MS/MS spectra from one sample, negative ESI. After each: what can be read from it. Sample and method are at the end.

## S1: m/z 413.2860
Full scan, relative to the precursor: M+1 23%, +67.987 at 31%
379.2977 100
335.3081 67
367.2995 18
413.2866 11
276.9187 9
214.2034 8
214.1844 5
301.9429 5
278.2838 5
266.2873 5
Ion C22H41N2O3S-, likely [M-H]- of C22H42N2O3S; structure open. Likely class: Carboxylic acids and derivatives. It comes off at 3.9 min. Energy setting: 25.
Peak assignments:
- 335.3081: C21H39N2O- loss of CH2O2S
- 379.2977: C22H39N2O3- loss of H2S
- 413.2866: C22H41N2O3S- (precursor)

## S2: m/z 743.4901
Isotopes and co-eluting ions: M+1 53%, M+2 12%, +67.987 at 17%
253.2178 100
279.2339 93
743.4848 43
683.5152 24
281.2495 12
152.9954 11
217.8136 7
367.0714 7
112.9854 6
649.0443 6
[M-H]- of PG 16:1_18:2, C40H73O10P (rule-based lipid annotation). It comes off at 7.1 min. Energy setting: 25.
Peak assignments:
- 152.9954: C3H6O5P-
- 253.2178: C16H29O2-
- 279.2339: C18H31O2-
- 281.2495: C18H33O2-
- 743.4848: C40H72O10P- (precursor)

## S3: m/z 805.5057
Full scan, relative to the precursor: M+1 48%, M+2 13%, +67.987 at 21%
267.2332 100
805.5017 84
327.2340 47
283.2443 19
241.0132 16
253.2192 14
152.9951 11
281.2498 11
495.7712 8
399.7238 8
Head-group and chain ions give phosphatidylglycerol (or its isomer BMP): PG 17:1_22:6, C45H75O10P, [M-H]-. It comes off at 7.1 min. Energy setting: 25.
Peak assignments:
- 241.0132: C6H10O8P-
- 267.2332: C17H31O2-
- 281.2498: C18H33O2-
- 283.2443: C21H31-
- 327.2340: C22H31O2-
- 805.5017: C45H74O10P- (precursor)

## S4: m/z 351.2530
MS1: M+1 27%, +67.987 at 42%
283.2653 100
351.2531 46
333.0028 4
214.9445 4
Ion formula C19H36NaO4-; adduct and structure open. Another ion of the same compound would help confirm this. It comes off at 6.3 min. Energy setting: 25.
Peak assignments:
- 283.2653: C18H35O2- loss of CHNaO2
- 351.2531: C19H36NaO4- (precursor)

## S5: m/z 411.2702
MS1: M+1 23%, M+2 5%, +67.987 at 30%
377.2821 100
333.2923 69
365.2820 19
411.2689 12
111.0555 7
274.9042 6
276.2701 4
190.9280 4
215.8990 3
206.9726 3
Ion formula C22H39N2O3S-; adduct and structure open. It comes off at 2.8 min. Energy setting: 25.
Peak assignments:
- 276.2701: C19H34N- loss of C3H5NO3S
- 333.2923: C21H37N2O- loss of CH2O2S
- 365.2820: C21H37N2O3- loss of CH2S
- 377.2821: C22H37N2O3- loss of H2S
- 411.2689: C22H39N2O3S- (precursor)

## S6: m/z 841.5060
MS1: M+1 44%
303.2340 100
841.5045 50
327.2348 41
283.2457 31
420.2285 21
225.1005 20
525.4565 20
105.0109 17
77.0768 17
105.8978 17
Ion C48H74O10P-, likely [M-H]- of C48H75O10P; structure open. It comes off at 6.7 min. Energy setting: 25.
Peak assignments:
- 303.2340: C20H31O2-
- 327.2348: C22H31O2-
- 841.5045: C48H74O10P- (precursor)

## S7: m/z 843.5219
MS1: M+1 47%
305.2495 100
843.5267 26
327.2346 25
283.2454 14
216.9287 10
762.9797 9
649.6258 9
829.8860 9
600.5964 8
Ion C48H76O10P-, likely [M-H]- of C48H77O10P; structure open. It comes off at 7.2 min. Energy setting: 25.
Peak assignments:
- 305.2495: C20H33O2-
- 327.2346: C22H31O2-
- 843.5267: C48H76O10P- (precursor)

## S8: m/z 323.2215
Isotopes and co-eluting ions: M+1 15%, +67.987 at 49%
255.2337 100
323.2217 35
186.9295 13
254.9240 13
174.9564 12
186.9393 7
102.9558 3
Ion formula C17H32NaO4-; adduct and structure open. Another ion of the same compound would help confirm this. It comes off at 4.3 min. Energy setting: 25.
Peak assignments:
- 255.2337: C16H31O2- loss of CHNaO2
- 323.2217: C17H32NaO4- (precursor)

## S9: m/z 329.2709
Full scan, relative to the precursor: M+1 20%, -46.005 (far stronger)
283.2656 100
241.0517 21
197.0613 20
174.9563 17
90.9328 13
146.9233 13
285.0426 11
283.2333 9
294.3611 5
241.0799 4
Ion formula C19H37O4-; adduct and structure open. It comes off at 6.3 min. Energy setting: 25.
Peak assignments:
- 283.2656: C18H35O2- loss of CH2O2

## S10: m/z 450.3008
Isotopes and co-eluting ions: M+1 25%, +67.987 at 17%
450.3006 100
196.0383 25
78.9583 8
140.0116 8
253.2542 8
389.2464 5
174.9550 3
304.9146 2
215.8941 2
Ion formula C22H45NO6P-; adduct and structure open. It comes off at 2.7 min. Energy setting: 25.
Peak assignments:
- 140.0116: C2H7NO4P-
- 196.0383: C5H11NO5P-
- 253.2542: C17H33O- loss of C5H12NO5P
- 389.2464: C20H38O5P- loss of C2H7NO
- 450.3006: C22H45NO6P- (precursor)

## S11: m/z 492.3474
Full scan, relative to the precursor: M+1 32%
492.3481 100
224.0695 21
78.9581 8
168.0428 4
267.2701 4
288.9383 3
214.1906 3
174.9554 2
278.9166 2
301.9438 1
Ion formula C25H51NO6P-; adduct and structure open. It comes off at 3.0 min. Energy setting: 25.
Peak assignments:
- 168.0428: C4H11NO4P-
- 224.0695: C7H15NO5P-
- 267.2701: C18H35O-
- 492.3481: C25H51NO6P- (precursor)

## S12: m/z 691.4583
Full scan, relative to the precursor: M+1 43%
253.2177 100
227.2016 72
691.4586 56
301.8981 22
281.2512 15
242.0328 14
Ion C36H68O10P-, likely [M-H]- of C36H69O10P; structure open. It comes off at 7.1 min. Energy setting: 25.
Peak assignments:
- 227.2016: C14H27O2-
- 253.2177: C16H29O2-
- 691.4586: C36H68O10P- (precursor)

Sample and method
Sample origin: Homo sapiens
MS platform: ABI Sciex 6600 TripleTOF
Strain: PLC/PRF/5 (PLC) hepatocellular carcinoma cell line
Genotype: wild type
Material: Cultured cells
This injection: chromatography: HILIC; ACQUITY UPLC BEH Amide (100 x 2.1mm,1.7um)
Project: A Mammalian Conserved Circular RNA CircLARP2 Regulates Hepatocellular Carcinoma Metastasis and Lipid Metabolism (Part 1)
